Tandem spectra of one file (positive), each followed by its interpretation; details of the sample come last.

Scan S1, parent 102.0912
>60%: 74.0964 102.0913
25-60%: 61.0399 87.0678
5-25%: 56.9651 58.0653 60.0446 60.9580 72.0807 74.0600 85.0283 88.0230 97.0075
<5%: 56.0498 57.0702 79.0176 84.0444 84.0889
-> Composition C5H12NO+; not identified further. (p = 0.98). RT = 8.8 min.
Assigned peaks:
- 56.0498 = C3H6N+ (loss of C2H6O)
- 57.0702 = C4H9+ (loss of CH3NO)
- 58.0653 = C3H8N+ (loss of C2H4O)
- 60.0446 = C2H6NO+ (loss of C3H6)
- 72.0807 = C4H10N+ (loss of CH2O)
- 74.0600 = C3H8NO+ (loss of C2H4)
- 74.0964 = C4H12N+ (loss of CO)
- 102.0913 = C5H12NO+ (precursor)

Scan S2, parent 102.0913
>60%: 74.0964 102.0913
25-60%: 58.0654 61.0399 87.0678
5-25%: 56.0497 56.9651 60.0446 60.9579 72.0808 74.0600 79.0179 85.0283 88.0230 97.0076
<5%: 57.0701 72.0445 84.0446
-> Composition C5H12NO+; not identified further. (p = 0.98). RT = 8.9 min.
Assigned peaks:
- 56.0497 = C3H6N+ (loss of C2H6O)
- 57.0701 = C4H9+ (loss of CH3NO)
- 58.0654 = C3H8N+ (loss of C2H4O)
- 60.0446 = C2H6NO+ (loss of C3H6)
- 72.0445 = C3H6NO+ (loss of C2H6)
- 72.0808 = C4H10N+ (loss of CH2O)
- 74.0600 = C3H8NO+ (loss of C2H4)
- 74.0964 = C4H12N+ (loss of CO)
- 102.0913 = C5H12NO+ (precursor)

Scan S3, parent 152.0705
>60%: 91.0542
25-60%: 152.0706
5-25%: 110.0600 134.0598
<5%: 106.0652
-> C8H10NO2+; most likely C8H9NO2 as [M+H]+. No structure assigned. (p = 0.82). RT = 9.0 min.
Candidates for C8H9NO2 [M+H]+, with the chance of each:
- N-hydroxy-2-phenylacetamide, O=C(Cc1ccccc1)NO, p=12%
- Benzyl carbamate, NC(=O)OCc1ccccc1, p=3%
- none of these, p=85%
Assigned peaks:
- 91.0542 = C7H7+ (loss of CH3NO2)
- 106.0652 = C7H8N+ (loss of CH2O2)
- 110.0600 = C6H8NO+ (loss of C2H2O)
- 134.0598 = C8H8NO+ (loss of H2O)
- 152.0706 = C8H10NO2+ (precursor)

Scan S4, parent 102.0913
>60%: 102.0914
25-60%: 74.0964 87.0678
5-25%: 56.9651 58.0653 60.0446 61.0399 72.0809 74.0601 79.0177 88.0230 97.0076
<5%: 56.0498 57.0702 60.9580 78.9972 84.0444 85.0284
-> Composition C5H12NO+; not identified further. (p = 0.98). RT = 9.0 min.
Assigned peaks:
- 56.0498 = C3H6N+ (loss of C2H6O)
- 57.0702 = C4H9+ (loss of CH3NO)
- 58.0653 = C3H8N+ (loss of C2H4O)
- 60.0446 = C2H6NO+ (loss of C3H6)
- 72.0809 = C4H10N+ (loss of CH2O)
- 74.0601 = C3H8NO+ (loss of C2H4)
- 74.0964 = C4H12N+ (loss of CO)
- 102.0914 = C5H12NO+ (precursor)

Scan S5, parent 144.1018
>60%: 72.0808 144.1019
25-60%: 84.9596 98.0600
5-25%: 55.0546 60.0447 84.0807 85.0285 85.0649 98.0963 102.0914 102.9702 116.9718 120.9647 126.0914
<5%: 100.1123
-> Composition C7H14NO2+; not identified further. (p = 0.99). RT = 9.1 min.
Assigned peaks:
- 55.0546 = C4H7+ (loss of C3H7NO2)
- 60.0447 = C2H6NO+ (loss of C5H8O)
- 72.0808 = C4H10N+ (loss of C3H4O2)
- 84.0807 = C5H10N+ (loss of C2H4O2)
- 85.0285 = C4H5O2+ (loss of C3H9N)
- 85.0649 = C5H9O+ (loss of C2H5NO)
- 98.0600 = C5H8NO+ (loss of C2H6O)
- 98.0963 = C6H12N+ (loss of CH2O2)
- 100.1123 = C6H14N+ (loss of CO2)
- 102.0914 = C5H12NO+ (loss of C2H2O)
- 126.0914 = C7H12NO+ (loss of H2O)
- 144.1019 = C7H14NO2+ (precursor)

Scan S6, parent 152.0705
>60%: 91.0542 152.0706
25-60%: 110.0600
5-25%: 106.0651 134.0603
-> Composition C8H10NO2+; not identified further. (p = 1.00). RT = 9.1 min.
Assigned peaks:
- 91.0542 = C7H7+ (loss of CH3NO2)
- 106.0651 = C7H8N+ (loss of CH2O2)
- 110.0600 = C6H8NO+ (loss of C2H2O)
- 134.0603 = C8H8NO+ (loss of H2O)
- 152.0706 = C8H10NO2+ (precursor)

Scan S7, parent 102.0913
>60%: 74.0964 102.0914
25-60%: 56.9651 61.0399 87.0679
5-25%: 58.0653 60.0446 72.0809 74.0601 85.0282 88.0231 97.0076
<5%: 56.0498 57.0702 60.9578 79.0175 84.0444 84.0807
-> Composition C5H12NO+; not identified further. (p = 0.98). RT = 9.1 min.
Assigned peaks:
- 56.0498 = C3H6N+ (loss of C2H6O)
- 57.0702 = C4H9+ (loss of CH3NO)
- 58.0653 = C3H8N+ (loss of C2H4O)
- 60.0446 = C2H6NO+ (loss of C3H6)
- 72.0809 = C4H10N+ (loss of CH2O)
- 74.0601 = C3H8NO+ (loss of C2H4)
- 74.0964 = C4H12N+ (loss of CO)
- 84.0807 = C5H10N+ (loss of H2O)
- 102.0914 = C5H12NO+ (precursor)

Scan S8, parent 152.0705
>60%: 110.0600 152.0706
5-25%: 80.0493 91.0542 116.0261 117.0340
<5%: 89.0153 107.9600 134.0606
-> Composition C8H10NO2+; not identified further. (p = 1.00). RT = 9.2 min.
Assigned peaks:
- 80.0493 = C5H6N+ (loss of C3H4O2)
- 91.0542 = C7H7+ (loss of CH3NO2)
- 110.0600 = C6H8NO+ (loss of C2H2O)
- 117.0340 = C8H5O+ (loss of H2O + NH3)
- 134.0606 = C8H8NO+ (loss of H2O)
- 152.0706 = C8H10NO2+ (precursor)

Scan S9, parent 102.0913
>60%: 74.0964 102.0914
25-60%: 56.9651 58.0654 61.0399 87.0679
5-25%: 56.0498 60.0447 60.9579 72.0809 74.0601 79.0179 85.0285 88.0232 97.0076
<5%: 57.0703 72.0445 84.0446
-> Composition C5H12NO+; not identified further. (p = 0.98). RT = 9.3 min.
Assigned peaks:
- 56.0498 = C3H6N+ (loss of C2H6O)
- 57.0703 = C4H9+ (loss of CH3NO)
- 58.0654 = C3H8N+ (loss of C2H4O)
- 60.0447 = C2H6NO+ (loss of C3H6)
- 72.0445 = C3H6NO+ (loss of C2H6)
- 72.0809 = C4H10N+ (loss of CH2O)
- 74.0601 = C3H8NO+ (loss of C2H4)
- 74.0964 = C4H12N+ (loss of CO)
- 102.0914 = C5H12NO+ (precursor)

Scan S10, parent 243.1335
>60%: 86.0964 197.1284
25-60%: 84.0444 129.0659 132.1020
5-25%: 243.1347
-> C11H19N2O4+; most likely C11H18N2O4 as [M+H]+. No structure assigned. (p = 0.84). RT = 9.3 min.
Candidates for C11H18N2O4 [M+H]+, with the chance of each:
- 3-(5-butan-2-yl-3,6-dioxopiperazin-2-yl)propanoic acid, CCC(C)C1NC(=O)C(CCC(=O)O)NC1=O, p=6%
- PyroglutamylIsoleucine, CCC(C)C(NC(=O)C1CCC(=O)N1)C(=O)O, p=6%
- Pyroglutamylleucine, CC(C)CC(NC(=O)C1CCC(=O)N1)C(=O)O, p=5%
- none of these, p=83%
Assigned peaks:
- 84.0444 = C4H6NO+ (loss of C7H13NO3)
- 86.0964 = C5H12N+ (loss of C6H7NO4)
- 129.0659 = C5H9N2O2+ (loss of C6H10O2)
- 132.1020 = C6H14NO2+ (loss of C5H5NO2)
- 197.1284 = C10H17N2O2+ (loss of CH2O2)
- 243.1347 = C11H19N2O4+ (precursor)

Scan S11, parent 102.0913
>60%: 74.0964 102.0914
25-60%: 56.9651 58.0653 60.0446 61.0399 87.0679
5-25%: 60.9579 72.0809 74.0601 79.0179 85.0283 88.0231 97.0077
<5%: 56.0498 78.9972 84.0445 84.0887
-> Composition C5H12NO+; not identified further. (p = 0.98). RT = 9.4 min.
Assigned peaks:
- 56.0498 = C3H6N+ (loss of C2H6O)
- 58.0653 = C3H8N+ (loss of C2H4O)
- 60.0446 = C2H6NO+ (loss of C3H6)
- 72.0809 = C4H10N+ (loss of CH2O)
- 74.0601 = C3H8NO+ (loss of C2H4)
- 74.0964 = C4H12N+ (loss of CO)
- 102.0914 = C5H12NO+ (precursor)

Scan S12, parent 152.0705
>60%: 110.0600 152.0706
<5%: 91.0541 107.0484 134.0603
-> Composition C8H10NO2+; not identified further. (p = 1.00). RT = 9.4 min.
Assigned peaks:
- 91.0541 = C7H7+ (loss of CH3NO2)
- 107.0484 = C7H7O+ (loss of CH3NO)
- 110.0600 = C6H8NO+ (loss of C2H2O)
- 134.0603 = C8H8NO+ (loss of H2O)
- 152.0706 = C8H10NO2+ (precursor)

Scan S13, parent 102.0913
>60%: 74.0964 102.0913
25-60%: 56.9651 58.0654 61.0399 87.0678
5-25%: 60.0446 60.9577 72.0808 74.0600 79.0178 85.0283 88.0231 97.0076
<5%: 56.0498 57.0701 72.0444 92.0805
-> Composition C5H12NO+; not identified further. (p = 0.98). RT = 9.5 min.
Assigned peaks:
- 56.0498 = C3H6N+ (loss of C2H6O)
- 57.0701 = C4H9+ (loss of CH3NO)
- 58.0654 = C3H8N+ (loss of C2H4O)
- 60.0446 = C2H6NO+ (loss of C3H6)
- 72.0444 = C3H6NO+ (loss of C2H6)
- 72.0808 = C4H10N+ (loss of CH2O)
- 74.0600 = C3H8NO+ (loss of C2H4)
- 74.0964 = C4H12N+ (loss of CO)
- 102.0913 = C5H12NO+ (precursor)

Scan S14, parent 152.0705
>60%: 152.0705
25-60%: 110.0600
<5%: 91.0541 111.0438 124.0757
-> Composition C8H10NO2+; not identified further. (p = 1.00). RT = 9.6 min.
Assigned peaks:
- 91.0541 = C7H7+ (loss of CH3NO2)
- 110.0600 = C6H8NO+ (loss of C2H2O)
- 111.0438 = C6H7O2+ (loss of C2H3N)
- 124.0757 = C7H10NO+ (loss of CO)
- 152.0705 = C8H10NO2+ (precursor)

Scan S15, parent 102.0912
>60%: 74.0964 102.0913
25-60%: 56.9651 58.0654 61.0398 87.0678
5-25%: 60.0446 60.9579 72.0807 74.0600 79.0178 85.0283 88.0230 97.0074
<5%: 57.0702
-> Composition C5H12NO+; not identified further. (p = 0.98). RT = 9.6 min.
Assigned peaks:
- 57.0702 = C4H9+ (loss of CH3NO)
- 58.0654 = C3H8N+ (loss of C2H4O)
- 60.0446 = C2H6NO+ (loss of C3H6)
- 72.0807 = C4H10N+ (loss of CH2O)
- 74.0600 = C3H8NO+ (loss of C2H4)
- 74.0964 = C4H12N+ (loss of CO)
- 102.0913 = C5H12NO+ (precursor)

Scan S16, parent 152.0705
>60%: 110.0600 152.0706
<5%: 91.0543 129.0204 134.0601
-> Composition C8H10NO2+; not identified further. (p = 1.00). RT = 9.7 min.
Assigned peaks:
- 91.0543 = C7H7+ (loss of CH3NO2)
- 110.0600 = C6H8NO+ (loss of C2H2O)
- 134.0601 = C8H8NO+ (loss of H2O)
- 152.0706 = C8H10NO2+ (precursor)

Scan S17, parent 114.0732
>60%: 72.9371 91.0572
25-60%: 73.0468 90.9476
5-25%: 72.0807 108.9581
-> Unassigned. RT = 9.7 min

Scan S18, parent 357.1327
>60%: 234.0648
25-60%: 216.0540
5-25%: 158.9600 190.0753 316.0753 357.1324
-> No annotation. RT = 9.8 min

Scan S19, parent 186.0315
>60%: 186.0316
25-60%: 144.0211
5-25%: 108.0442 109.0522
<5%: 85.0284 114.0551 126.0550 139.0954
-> C8H9ClNO2+; most likely C8H8ClNO2 as [M+H]+. No structure assigned. (p = 0.98). RT = 9.9 min.
Candidates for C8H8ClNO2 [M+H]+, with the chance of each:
- N-(3-chloro-4-hydroxyphenyl)acetamide, CC(=O)Nc1ccc(O)c(Cl)c1, p=41%
- none of these, p=59%
Assigned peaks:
- 85.0284 = C4H5O2+ (loss of C4H4ClN)
- 108.0442 = C6H6NO+ (loss of C2H3ClO)
- 109.0522 = C6H7NO+•
- 114.0551 = C5H8NO2+ (loss of C3HCl)
- 126.0550 = C6H8NO2+ (loss of C2HCl)
- 144.0211 = C6H7ClNO+ (loss of C2H2O)
- 186.0316 = C8H9ClNO2+ (precursor)

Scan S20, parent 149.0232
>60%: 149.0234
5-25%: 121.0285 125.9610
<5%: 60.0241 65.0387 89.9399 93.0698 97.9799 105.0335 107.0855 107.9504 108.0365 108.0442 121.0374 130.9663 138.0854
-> Composition C8H5O3+; not identified further. (p = 0.98). RT = 9.9 min.
Assigned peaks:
- 65.0387 = C5H5+ (loss of C3O3)
- 105.0335 = C7H5O+ (loss of CO2)
- 121.0285 = C7H5O2+ (loss of CO)
- 149.0234 = C8H5O3+ (precursor)

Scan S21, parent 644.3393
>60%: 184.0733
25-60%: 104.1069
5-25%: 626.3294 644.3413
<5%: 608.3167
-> The ion is best explained as C39H47FNO6+. RT = 9.9 min.
Assigned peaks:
- 104.1069 = C5H14NO+
- 608.3167 = C39H43FNO4+ (loss of 2 H2O)
- 626.3294 = C39H45FNO5+ (loss of H2O)
- 644.3413 = C39H47FNO6+ (precursor)

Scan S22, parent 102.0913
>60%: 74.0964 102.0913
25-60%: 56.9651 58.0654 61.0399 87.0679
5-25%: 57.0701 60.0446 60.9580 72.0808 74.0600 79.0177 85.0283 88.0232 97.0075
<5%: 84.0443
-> Composition C5H12NO+; not identified further. (p = 0.98). RT = 9.9 min.
Assigned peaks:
- 57.0701 = C4H9+ (loss of CH3NO)
- 58.0654 = C3H8N+ (loss of C2H4O)
- 60.0446 = C2H6NO+ (loss of C3H6)
- 72.0808 = C4H10N+ (loss of CH2O)
- 74.0600 = C3H8NO+ (loss of C2H4)
- 74.0964 = C4H12N+ (loss of CO)
- 102.0913 = C5H12NO+ (precursor)

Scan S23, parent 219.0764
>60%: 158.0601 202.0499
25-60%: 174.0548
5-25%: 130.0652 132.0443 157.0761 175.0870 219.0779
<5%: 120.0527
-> C11H11N2O3+; most likely C11H10N2O3 as [M+H]+. No structure assigned. (p = 0.91). RT = 10.0 min.
Candidates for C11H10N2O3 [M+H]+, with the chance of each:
- 2-amino-3-(2-oxoindol-3-yl)propanoic acid, NC(CC1=c2ccccc2=NC1=O)C(=O)O, p=15%
- 2-amino-2-(4-oxo-1H-quinolin-3-yl)acetic acid, NC(C(=O)O)c1c[nH]c2ccccc2c1=O, p=5%
- 2-amino-3-(1H-indol-3-yl)-3-oxopropanoic acid, NC(C(=O)O)C(=O)c1c[nH]c2ccccc12, p=4%
- none of these, p=76%
Assigned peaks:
- 130.0652 = C9H8N+ (loss of C2H3NO3)
- 132.0443 = C8H6NO+ (loss of C3H5NO2)
- 157.0761 = C10H9N2+ (loss of CH2O3)
- 158.0601 = C10H8NO+ (loss of CH3NO2)
- 174.0548 = C10H8NO2+ (loss of CH3NO)
- 175.0870 = C10H11N2O+ (loss of CO2)
- 202.0499 = C11H8NO3+ (loss of NH3)
- 219.0779 = C11H11N2O3+ (precursor)

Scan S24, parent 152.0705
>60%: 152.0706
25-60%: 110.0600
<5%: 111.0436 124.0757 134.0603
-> Composition C8H10NO2+; not identified further. (p = 1.00). RT = 10.0 min.
Assigned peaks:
- 110.0600 = C6H8NO+ (loss of C2H2O)
- 111.0436 = C6H7O2+ (loss of C2H3N)
- 124.0757 = C7H10NO+ (loss of CO)
- 134.0603 = C8H8NO+ (loss of H2O)
- 152.0706 = C8H10NO2+ (precursor)

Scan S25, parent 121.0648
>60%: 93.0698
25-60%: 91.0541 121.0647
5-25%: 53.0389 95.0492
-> Composition C8H9O+; not identified further. (p = 1.00). RT = 10.1 min.
Assigned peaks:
- 53.0389 = C4H5+ (loss of C4H4O)
- 91.0541 = C7H7+ (loss of CH2O)
- 93.0698 = C7H9+ (loss of CO)
- 95.0492 = C6H7O+ (loss of C2H2)
- 121.0647 = C8H9O+ (precursor)

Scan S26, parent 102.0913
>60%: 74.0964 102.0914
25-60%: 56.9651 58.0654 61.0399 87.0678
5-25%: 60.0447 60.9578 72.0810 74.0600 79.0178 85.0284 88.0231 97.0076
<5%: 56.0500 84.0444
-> Composition C5H12NO+; not identified further. (p = 0.98). RT = 10.1 min.
Assigned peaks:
- 56.0500 = C3H6N+ (loss of C2H6O)
- 58.0654 = C3H8N+ (loss of C2H4O)
- 60.0447 = C2H6NO+ (loss of C3H6)
- 72.0810 = C4H10N+ (loss of CH2O)
- 74.0600 = C3H8NO+ (loss of C2H4)
- 74.0964 = C4H12N+ (loss of CO)
- 102.0914 = C5H12NO+ (precursor)

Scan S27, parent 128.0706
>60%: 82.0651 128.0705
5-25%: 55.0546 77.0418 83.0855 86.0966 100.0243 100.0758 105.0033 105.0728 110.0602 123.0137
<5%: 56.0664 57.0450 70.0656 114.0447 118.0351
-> Composition C6H10NO2+; not identified further. (p = 0.99). RT = 10.1 min.
Assigned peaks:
- 55.0546 = C4H7+ (loss of C2H3NO2)
- 70.0656 = C4H8N+ (loss of C2H2O2)
- 82.0651 = C5H8N+ (loss of CH2O2)
- 100.0758 = C5H10NO+ (loss of CO)
- 110.0602 = C6H8NO+ (loss of H2O)
- 128.0705 = C6H10NO2+ (precursor)

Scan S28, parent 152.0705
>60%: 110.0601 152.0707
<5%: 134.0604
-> C8H10NO2+; most likely C8H9NO2 as [M+H]+. No structure assigned. (p = 0.95). RT = 10.1 min.
Candidates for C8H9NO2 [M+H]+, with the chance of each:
- Acetaminophen, CC(=O)Nc1ccc(O)cc1, p=34%
- none of these, p=66%
Assigned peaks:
- 110.0601 = C6H8NO+ (loss of C2H2O)
- 134.0604 = C8H8NO+ (loss of H2O)
- 152.0707 = C8H10NO2+ (precursor)

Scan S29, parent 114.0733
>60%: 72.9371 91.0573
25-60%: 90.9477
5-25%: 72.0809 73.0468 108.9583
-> No annotation. RT = 10.2 min

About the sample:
Sample origin: Homo sapiens
Method: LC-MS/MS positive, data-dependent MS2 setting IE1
Material: serum
Study: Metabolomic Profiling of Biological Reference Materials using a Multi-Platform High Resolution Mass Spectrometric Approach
